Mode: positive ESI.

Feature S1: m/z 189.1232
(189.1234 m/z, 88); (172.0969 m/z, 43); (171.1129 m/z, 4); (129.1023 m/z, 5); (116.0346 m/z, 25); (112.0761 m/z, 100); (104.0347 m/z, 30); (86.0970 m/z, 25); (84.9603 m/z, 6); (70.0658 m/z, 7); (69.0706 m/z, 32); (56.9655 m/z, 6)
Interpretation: Ion formula C8H17N2O3+; adduct and structure open. (p = 0.98). RT 2.1 min.
Peaks: 189.1234 C8H17N2O3+ (precursor) | 172.0969 C8H14NO3+ loss of NH3 | 171.1129 C8H15N2O2+ loss of H2O | 129.1023 C6H13N2O+ loss of C2H4O2 | 116.0346 C4H6NO3+ loss of C4H11N | 112.0761 C6H10NO+ loss of C2H7NO2 | 104.0347 C3H6NO3+ loss of C5H11N | 86.0970 C5H12N+ | 70.0658 C4H8N+ | 69.0706 C5H9+

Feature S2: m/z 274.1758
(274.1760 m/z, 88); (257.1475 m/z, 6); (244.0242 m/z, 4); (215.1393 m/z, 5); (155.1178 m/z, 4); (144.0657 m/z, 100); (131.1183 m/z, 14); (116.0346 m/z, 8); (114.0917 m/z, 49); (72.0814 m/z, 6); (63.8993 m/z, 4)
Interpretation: Ion C12H24N3O4+, likely [M+H]+ of C12H23N3O4; structure open. (p = 0.96). RT 2.8 min.
Peaks: 274.1760 C12H24N3O4+ (precursor) | 215.1393 C10H19N2O3+ loss of C2H5NO | 155.1178 C8H15N2O+ | 144.0657 C6H10NO3+ | 131.1183 C6H15N2O+ | 116.0346 C4H6NO3+ | 114.0917 C6H12NO+ | 72.0814 C4H10N+

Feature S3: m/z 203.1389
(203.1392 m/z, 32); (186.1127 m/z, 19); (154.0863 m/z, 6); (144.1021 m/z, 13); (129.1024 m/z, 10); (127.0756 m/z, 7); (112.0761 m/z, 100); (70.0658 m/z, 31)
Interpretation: Ion formula C9H19N2O3+; adduct and structure open. (p = 1.00). RT 2.0 min.
Peaks: 203.1392 C9H19N2O3+ (precursor) | 186.1127 C9H16NO3+ loss of NH3 | 154.0863 C8H12NO2+ loss of CH7NO | 144.1021 C7H14NO2+ loss of C2H5NO | 129.1024 C6H13N2O+ loss of C3H6O2 | 127.0756 C7H11O2+ loss of C2H8N2O | 112.0761 C6H10NO+ loss of C3H9NO2 | 70.0658 C4H8N+

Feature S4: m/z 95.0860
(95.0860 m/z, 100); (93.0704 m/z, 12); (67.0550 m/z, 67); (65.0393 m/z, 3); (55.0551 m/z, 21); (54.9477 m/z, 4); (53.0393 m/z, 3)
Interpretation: Ion formula C7H11+; adduct and structure open. (p = 1.00). RT 2.6 min.
Peaks: 95.0860 C7H11+ (precursor) | 67.0550 C5H7+ loss of C2H4 | 65.0393 C5H5+ loss of C2H6 | 55.0551 C4H7+ loss of C3H4 | 53.0393 C4H5+ loss of C3H6
Structure candidates for C7H12O [M+H-H2O]+, most likely first: 0.13 2E,4Z-Heptadien-1-ol, CCC=CC=CCO | 0.87 not listed

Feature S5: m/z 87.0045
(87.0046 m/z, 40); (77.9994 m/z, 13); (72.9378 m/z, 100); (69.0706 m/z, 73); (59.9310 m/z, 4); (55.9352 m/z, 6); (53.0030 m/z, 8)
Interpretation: No annotation. RT 2.5 min.

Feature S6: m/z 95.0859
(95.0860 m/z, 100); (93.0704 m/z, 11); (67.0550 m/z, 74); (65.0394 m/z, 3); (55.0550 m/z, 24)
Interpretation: Ion formula C7H11+; adduct and structure open. (p = 1.00). RT 2.1 min.
Peaks: 95.0860 C7H11+ (precursor) | 67.0550 C5H7+ loss of C2H4 | 65.0394 C5H5+ loss of C2H6 | 55.0550 C4H7+ loss of C3H4

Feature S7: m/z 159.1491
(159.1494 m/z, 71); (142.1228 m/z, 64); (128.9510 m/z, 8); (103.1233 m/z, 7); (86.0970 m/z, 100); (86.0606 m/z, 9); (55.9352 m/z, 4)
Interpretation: C8H18N2O, seen as [M+H]+. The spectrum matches C3:0 Cadaverine, CCC(=O)NCCCCCN (MSI level 2). RT 2.0 min.
Peaks: 159.1494 C8H19N2O+ (precursor) | 142.1228 C8H16NO+ loss of NH3 | 103.1233 C5H15N2+ loss of C3H4O | 86.0970 C5H12N+ loss of C3H7NO | 86.0606 C4H8NO+ loss of C4H11N

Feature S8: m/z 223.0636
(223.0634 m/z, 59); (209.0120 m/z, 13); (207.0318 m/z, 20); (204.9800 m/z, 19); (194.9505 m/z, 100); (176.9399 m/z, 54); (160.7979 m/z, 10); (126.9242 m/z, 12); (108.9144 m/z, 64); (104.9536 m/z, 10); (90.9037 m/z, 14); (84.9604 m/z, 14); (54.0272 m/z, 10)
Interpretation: Not annotated. RT 2.8 min.

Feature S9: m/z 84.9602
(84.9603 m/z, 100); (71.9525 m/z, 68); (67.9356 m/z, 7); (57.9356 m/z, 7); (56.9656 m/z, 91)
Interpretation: Unknown. RT 2.4 min.

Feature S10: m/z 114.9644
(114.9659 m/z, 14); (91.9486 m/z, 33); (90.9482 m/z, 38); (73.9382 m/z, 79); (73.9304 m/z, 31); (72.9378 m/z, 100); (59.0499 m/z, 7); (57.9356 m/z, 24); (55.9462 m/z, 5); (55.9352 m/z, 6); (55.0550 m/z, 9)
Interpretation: Not annotated. RT 2.2 min.

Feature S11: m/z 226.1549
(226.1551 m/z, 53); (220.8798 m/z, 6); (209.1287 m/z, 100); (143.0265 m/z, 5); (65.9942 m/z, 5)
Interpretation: Ion formula C11H20N3O2+; adduct and structure open. (p = 0.94). RT 2.6 min.
Peaks: 226.1551 C11H20N3O2+ (precursor) | 209.1287 C11H17N2O2+ loss of NH3

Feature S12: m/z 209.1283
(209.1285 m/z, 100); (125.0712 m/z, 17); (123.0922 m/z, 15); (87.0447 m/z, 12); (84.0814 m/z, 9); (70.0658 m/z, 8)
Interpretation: Ion formula C11H17N2O2+; adduct and structure open. (p = 0.95). RT 2.5 min.
Peaks: 209.1285 C11H17N2O2+ (precursor) | 125.0712 C6H9N2O+ loss of C5H8O | 123.0922 C7H11N2+ loss of C4H6O2 | 87.0447 C4H7O2+ | 84.0814 C5H10N+ | 70.0658 C4H8N+

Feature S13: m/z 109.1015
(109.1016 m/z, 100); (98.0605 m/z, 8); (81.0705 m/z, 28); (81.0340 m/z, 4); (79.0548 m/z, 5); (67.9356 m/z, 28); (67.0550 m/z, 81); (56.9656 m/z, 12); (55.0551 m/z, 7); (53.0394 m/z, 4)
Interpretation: Ion formula C8H13+; adduct and structure open. (p = 1.00). RT 2.7 min.
Peaks: 109.1016 C8H13+ (precursor) | 81.0705 C6H9+ loss of C2H4 | 79.0548 C6H7+ loss of C2H6 | 67.0550 C5H7+ loss of C3H6 | 55.0551 C4H7+ loss of C4H6 | 53.0394 C4H5+ loss of C4H8

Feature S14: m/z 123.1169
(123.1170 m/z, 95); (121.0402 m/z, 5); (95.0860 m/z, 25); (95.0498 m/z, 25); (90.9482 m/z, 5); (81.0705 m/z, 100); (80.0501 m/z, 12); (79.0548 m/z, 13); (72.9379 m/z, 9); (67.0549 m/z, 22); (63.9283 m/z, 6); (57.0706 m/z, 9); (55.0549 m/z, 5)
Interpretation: Ion formula C9H15+; adduct and structure open. (p = 1.00). RT 2.4 min.
Peaks: 123.1170 C9H15+ (precursor) | 95.0860 C7H11+ loss of C2H4 | 81.0705 C6H9+ loss of C3H6 | 79.0548 C6H7+ loss of C3H8 | 67.0549 C5H7+ loss of C4H8 | 57.0706 C4H9+ loss of C5H6 | 55.0549 C4H7+ loss of C5H8

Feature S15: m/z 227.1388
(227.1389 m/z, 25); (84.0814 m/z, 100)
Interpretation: Ion formula C11H19N2O3+; adduct and structure open. This ion alone may not settle the call. (p = 0.93). RT 2.1 min.
Peaks: 227.1389 C11H19N2O3+ (precursor) | 84.0814 C5H10N+

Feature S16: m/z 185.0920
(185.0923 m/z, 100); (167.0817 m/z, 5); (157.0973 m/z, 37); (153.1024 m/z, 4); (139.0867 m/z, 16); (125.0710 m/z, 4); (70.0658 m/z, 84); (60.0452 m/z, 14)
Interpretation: Ion formula C8H13N2O3+; adduct and structure open. (p = 1.00). RT 2.0 min.
Peaks: 185.0923 C8H13N2O3+ (precursor) | 167.0817 C8H11N2O2+ loss of H2O | 157.0973 C7H13N2O2+ loss of CO | 139.0867 C7H11N2O+ loss of CH2O2 | 125.0710 C6H9N2O+ loss of C2H4O2 | 70.0658 C4H8N+ | 60.0452 C2H6NO+
Structure candidates for C8H12N2O3 [M+H]+, most likely first: 0.47 O=C1NC(CO)C(=O)N2CCCC12 | 0.53 not listed

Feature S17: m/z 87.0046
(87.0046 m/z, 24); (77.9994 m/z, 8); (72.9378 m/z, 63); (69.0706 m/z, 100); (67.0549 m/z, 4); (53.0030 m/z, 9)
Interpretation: Unassigned. RT 2.7 min.

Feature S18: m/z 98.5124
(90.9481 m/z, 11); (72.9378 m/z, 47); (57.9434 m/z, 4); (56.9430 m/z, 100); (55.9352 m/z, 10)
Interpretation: Unassigned. RT 2.2 min.

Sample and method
Species: Caenorhabditis elegans
Acquired on: Q Exactive HF
Genotype: glo-1 null mutant
Method: MS2 acquisition: top5
Material: worm body (endo-metabolome)
Study: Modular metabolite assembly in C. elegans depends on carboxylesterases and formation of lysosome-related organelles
